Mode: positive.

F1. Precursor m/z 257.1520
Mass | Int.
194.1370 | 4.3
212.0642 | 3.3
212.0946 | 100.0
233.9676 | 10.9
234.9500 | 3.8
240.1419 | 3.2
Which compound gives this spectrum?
Unknown. RT = 20.4 min CE 35.

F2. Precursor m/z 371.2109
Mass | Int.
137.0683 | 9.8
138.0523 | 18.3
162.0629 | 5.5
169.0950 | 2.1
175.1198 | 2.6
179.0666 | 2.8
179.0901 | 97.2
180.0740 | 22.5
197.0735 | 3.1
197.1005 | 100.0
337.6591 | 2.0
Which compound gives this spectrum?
The ion is C12H28N8NaO4+. Confidence 0.98. RT = 12.6 min CE 35.
Annotated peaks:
197.1005: C6H14N4NaO2+
180.0740: C6H11N3NaO2+
179.0901: C6H12N4NaO+
137.0683: C5H10N2NaO+

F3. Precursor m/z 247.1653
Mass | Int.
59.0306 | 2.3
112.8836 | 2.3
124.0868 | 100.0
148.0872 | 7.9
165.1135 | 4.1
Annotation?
The ion is C12H19N6+. This ion alone may not settle the call. Confidence 0.94. RT = 23.6 min CE 35.
Annotated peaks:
165.1135: C8H13N4+ (C4H6N2 lost)
148.0872: C8H10N3+ (C4H9N3 lost)
124.0868: C6H10N3+

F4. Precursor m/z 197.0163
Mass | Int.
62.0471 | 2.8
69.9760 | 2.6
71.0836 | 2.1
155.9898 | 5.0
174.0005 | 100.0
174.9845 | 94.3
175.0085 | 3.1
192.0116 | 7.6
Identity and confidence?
No annotation. RT = 21.9 min CE 35.

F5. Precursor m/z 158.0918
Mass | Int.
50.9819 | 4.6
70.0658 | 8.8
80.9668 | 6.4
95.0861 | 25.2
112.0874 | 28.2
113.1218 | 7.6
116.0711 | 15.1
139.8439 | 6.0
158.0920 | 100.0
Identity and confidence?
The ion is C6H12N3O2+. This ion alone may not settle the call. Confidence 0.98. RT = 12.5 min CE 35.
Annotated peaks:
158.0920: precursor
116.0711: C5H10NO2+ (CH2N2 lost)
112.0874: C5H10N3+ (CH2O2 lost)
70.0658: C4H8N+ (C2H4N2O2 lost)

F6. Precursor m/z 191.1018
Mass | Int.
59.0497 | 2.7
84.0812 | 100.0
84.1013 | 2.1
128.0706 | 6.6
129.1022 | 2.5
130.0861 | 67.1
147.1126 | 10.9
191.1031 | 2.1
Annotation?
The ion is C7H15N2O4+. Confidence 1.00. RT = 12.0 min CE 35.
Annotated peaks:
191.1031: precursor
147.1126: C6H15N2O2+ (CO2 lost)
130.0861: C6H12NO2+ (CH3NO2 lost)
128.0706: C6H10NO2+ (CH5NO2 lost)
84.0812: C5H10N+
Possible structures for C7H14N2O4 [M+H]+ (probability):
6-amino-2-(carboxyamino)hexanoic acid, NCCCCC(NC(=O)O)C(=O)O (24%)
Lysine Nz-Carboxylic Acid, NC(CCCCNC(=O)O)C(=O)O (13%)
other (63%)

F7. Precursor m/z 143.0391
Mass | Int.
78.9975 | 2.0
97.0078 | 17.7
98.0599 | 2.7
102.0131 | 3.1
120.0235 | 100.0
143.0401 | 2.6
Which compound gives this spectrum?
No annotation. RT = 19.6 min CE 35.

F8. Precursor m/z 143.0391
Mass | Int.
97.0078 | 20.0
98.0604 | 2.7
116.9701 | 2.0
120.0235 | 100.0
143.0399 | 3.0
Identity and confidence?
No annotation. RT = 21.8 min CE 35.

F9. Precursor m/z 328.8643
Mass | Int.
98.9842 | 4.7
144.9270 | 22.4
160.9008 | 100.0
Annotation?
No confident match or formula. RT = 17.5 min CE 35.

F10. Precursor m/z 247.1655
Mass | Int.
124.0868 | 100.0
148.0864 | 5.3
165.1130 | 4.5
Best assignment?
The ion is C12H19N6+. This ion alone may not settle the call. Confidence 0.98. RT = 26.4 min CE 35.
Annotated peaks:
165.1130: C8H13N4+ (C4H6N2 lost)
148.0864: C8H10N3+ (C4H9N3 lost)
124.0868: C6H10N3+

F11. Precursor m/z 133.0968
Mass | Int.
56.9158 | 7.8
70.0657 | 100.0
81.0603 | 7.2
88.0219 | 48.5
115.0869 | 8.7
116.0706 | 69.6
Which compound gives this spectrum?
Ion C5H13N2O2+, likely [M+H]+ of C5H12N2O2; structure open. Likely class: Carboxylic acids and derivatives. Confidence 0.95. RT = 12.4 min CE 35.
Annotated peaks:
116.0706: C5H10NO2+ (NH3 lost)
115.0869: C5H11N2O+ (H2O lost)
70.0657: C4H8N+ (CH5NO2 lost)
Possible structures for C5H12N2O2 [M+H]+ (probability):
Ornithine, NCCCC(N)C(=O)O (26%)
other (74%)

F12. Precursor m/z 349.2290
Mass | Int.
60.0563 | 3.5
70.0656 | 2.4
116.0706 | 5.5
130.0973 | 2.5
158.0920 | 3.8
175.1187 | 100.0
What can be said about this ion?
The ion is C12H29N8O4+. Confidence 0.99. RT = 12.5 min CE 35.
Annotated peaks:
175.1187: C6H15N4O2+
116.0706: C5H10NO2+

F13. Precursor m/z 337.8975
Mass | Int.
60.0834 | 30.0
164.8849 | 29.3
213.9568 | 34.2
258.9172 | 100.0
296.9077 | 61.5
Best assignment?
Unassigned. RT = 14.3 min CE 35.

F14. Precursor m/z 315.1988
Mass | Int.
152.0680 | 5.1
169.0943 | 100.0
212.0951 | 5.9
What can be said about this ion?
The ion is C12H28N4NaO4+. Confidence 0.97. RT = 12.4 min CE 35.
Annotated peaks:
169.0943: C6H14N2NaO2+
152.0680: C6H11NNaO2+

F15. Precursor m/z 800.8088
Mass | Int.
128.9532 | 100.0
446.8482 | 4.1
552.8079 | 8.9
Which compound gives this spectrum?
Not annotated. RT = 16.6 min CE 35.

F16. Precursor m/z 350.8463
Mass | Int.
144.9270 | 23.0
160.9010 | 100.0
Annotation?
No confident match or formula. RT = 17.3 min CE 35.

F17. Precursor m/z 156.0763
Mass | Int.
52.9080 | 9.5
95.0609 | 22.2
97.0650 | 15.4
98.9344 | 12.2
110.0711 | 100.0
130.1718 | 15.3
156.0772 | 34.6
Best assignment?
Ion C6H10N3O2+, likely [M+H]+ of C6H9N3O2; structure open. Confidence 0.90. RT = 15.5 min CE 35.
Annotated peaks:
156.0772: precursor
110.0711: C5H8N3+ (CH2O2 lost)
95.0609: C5H7N2+ (CH3NO2 lost)
Possible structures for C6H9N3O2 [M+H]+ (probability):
histidine, NC(Cc1c[nH]cn1)C(=O)O (48%)
2-amino-1,3-diazabicyclo[3.2.0]hept-2-ene-7-carboxylic acid, NC1=NCC2CC(C(=O)O)N12 (7%)
Cc1ncc(N)n1CC(=O)O (in silico) (5%)
other (40%)

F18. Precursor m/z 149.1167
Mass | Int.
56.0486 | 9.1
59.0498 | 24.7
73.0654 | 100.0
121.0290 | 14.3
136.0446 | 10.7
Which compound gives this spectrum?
Ion C7H17O3+, likely [M+H]+ of C7H16O3; structure open. Confidence 0.98. RT = 18.3 min CE 35.
Annotated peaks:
73.0654: C4H9O+ (C3H8O2 lost)
59.0498: C3H7O+ (C4H10O2 lost)
Possible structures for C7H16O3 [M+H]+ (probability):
1-(1-methoxypropan-2-yloxy)propan-2-ol, COCC(C)OCC(C)O (21%)
2-(2-methoxypropoxy)propan-1-ol, COC(C)COC(C)CO (3%)
other (76%)

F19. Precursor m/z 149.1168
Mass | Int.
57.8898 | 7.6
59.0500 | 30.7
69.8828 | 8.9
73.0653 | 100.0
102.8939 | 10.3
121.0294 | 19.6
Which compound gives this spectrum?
Ion C7H17O3+, likely [M+H]+ of C7H16O3; structure open. Confidence 0.97. RT = 17.9 min CE 35.
Annotated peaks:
73.0653: C4H9O+ (C3H8O2 lost)
59.0500: C3H7O+ (C4H10O2 lost)
Possible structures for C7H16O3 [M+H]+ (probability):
1-(1-methoxypropan-2-yloxy)propan-2-ol, COCC(C)OCC(C)O (21%)
2-(2-methoxypropoxy)propan-1-ol, COC(C)COC(C)CO (3%)
other (76%)

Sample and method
Organism: Mus musculus
Mass spectrometer: Thermo Q Exactive Orbitrap
Treatment: 13C-glucose infusion of dam for 3 hours
Health: diabetic pregnancy (hyperglycemic)
Time: embryonic day 18
Material: maternal serum
Genotype: Akita diabetic dam
Sample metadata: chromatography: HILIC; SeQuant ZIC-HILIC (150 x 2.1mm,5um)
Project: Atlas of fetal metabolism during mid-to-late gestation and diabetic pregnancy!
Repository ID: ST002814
